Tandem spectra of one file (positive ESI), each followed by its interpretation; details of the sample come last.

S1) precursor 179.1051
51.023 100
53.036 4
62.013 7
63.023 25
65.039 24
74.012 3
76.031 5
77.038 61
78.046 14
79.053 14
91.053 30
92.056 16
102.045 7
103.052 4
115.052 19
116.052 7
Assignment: The ion is C11H15O2+. Confidence 0.99. RT = 82 s.
Annotated peaks: 91.053 C7H7+ (loss of C4H8O2) | 79.053 C6H7+ | 77.038 C6H5+ | 65.039 C5H5+ | 63.023 C5H3+ | 51.023 C4H3+

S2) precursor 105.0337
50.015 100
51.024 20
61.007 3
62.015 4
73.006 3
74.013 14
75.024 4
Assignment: Tentative composition C7H5O+. Confidence 0.80. RT = 91 s.
Annotated peaks: 51.024 C4H3+ (loss of C3H2O)

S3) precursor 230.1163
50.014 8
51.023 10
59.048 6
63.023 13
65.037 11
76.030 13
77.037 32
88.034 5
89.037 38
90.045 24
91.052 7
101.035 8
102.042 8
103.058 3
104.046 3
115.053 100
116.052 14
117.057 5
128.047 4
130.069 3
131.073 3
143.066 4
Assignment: The ion is C14H16NO2+. Confidence 0.93. RT = 81 s.
Annotated peaks: 115.053 C9H7+ | 91.052 C7H7+ | 89.037 C7H5+ | 77.037 C6H5+ | 65.037 C5H5+ | 63.023 C5H3+ | 59.048 C3H7O+ | 51.023 C4H3+

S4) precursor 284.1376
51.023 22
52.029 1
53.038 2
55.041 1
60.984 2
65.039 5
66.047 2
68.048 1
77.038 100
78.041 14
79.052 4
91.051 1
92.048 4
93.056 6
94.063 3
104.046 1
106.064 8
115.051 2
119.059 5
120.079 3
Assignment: Likely formula C16H17N3O2 ([M+H]+, ion C16H18N3O2+). Confidence 0.96. RT = 59 s.
Chance of each structure for C16H17N3O2 [M+H]+: CCN(C(=O)ON=C(N)c1ccccc1)c1ccccc1 (in silico) 8% | ethyl 2-(N-phenyldiazenylanilino)acetate, CCOC(=O)CN(N=Nc1ccccc1)c1ccccc1 4% | none of these 88%
Annotated peaks: 119.059 C7H7N2+ | 106.064 C7H8N+ | 77.038 C6H5+ | 65.039 C5H5+ | 51.023 C4H3+

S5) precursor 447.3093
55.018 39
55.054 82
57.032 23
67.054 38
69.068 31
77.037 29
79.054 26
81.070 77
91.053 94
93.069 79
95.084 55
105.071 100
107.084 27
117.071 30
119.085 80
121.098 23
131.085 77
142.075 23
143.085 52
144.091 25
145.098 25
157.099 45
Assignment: Likely formula C27H42O5 ([M+H]+, ion C27H43O5+). Class: Steroids and steroid derivatives. Confidence 0.86. RT = 104 s.
Annotated peaks: 157.099 C12H13+ | 143.085 C11H11+ | 131.085 C10H11+ | 119.085 C9H11+ | 117.071 C9H9+ | 107.084 C8H11+ | 105.071 C8H9+ | 95.084 C7H11+ | 93.069 C7H9+ | 91.053 C7H7+ | 81.070 C6H9+ | 79.054 C6H7+ | 77.037 C6H5+ | 69.068 C5H9+ | 67.054 C5H7+ | 57.032 C3H5O+ | 55.054 C4H7+ | 55.018 C3H3O+

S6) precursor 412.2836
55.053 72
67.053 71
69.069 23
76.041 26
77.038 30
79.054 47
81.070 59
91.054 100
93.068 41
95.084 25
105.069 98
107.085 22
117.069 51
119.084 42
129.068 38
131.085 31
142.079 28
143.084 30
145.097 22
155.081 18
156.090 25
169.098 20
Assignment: Tentative composition C26H38NO3+. Another ion of the same compound would help confirm this. Confidence 0.53. RT = 100 s.
Annotated peaks: 143.084 C11H11+ | 131.085 C10H11+ | 119.084 C9H11+ | 117.069 C9H9+ | 107.085 C8H11+ | 105.069 C8H9+ | 95.084 C7H11+ | 93.068 C7H9+ | 91.054 C7H7+ | 81.070 C6H9+ | 79.054 C6H7+ | 77.038 C6H5+ | 76.041 C2H6NO2+ | 69.069 C5H9+ | 67.053 C5H7+ | 55.053 C4H7+

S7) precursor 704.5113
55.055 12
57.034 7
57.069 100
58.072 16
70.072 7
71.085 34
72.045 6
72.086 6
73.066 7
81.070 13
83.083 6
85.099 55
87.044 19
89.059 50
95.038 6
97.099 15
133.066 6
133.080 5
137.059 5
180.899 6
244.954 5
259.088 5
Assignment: Likely formula C34H70O13 ([M+NH4]+, ion C34H74NO13+). Class: Organooxygen compounds. Confidence 0.93. RT = 137 s.
Chance of each structure for C34H70O13 [M+NH4]+: CCCCCCCCCCOCCOCCOCCOCCOCCOCCOCCOCCOCCOCCOCCOCCO 45% | none of these 55%
Annotated peaks: 137.059 C8H9O2+ | 89.059 C4H9O2+ | 87.044 C4H7O2+ | 81.070 C6H9+ | 73.066 C4H9O+ | 71.085 C5H11+ | 57.069 C4H9+ | 57.034 C3H5O+ | 55.055 C4H7+

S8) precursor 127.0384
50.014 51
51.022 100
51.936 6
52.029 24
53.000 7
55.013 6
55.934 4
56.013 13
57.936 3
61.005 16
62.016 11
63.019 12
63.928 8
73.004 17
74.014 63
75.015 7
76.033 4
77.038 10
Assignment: The ion is C6H7O3+. Confidence 1.00. RT = 46 s.
Annotated peaks: 51.022 C4H3+ (loss of C2H4O3)

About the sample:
Source: Antarctic bacteria
Mass spectrometer: Agilent QTOF
This injection: treatment: lipopolysaccharide (LPS); medium: CGA
Data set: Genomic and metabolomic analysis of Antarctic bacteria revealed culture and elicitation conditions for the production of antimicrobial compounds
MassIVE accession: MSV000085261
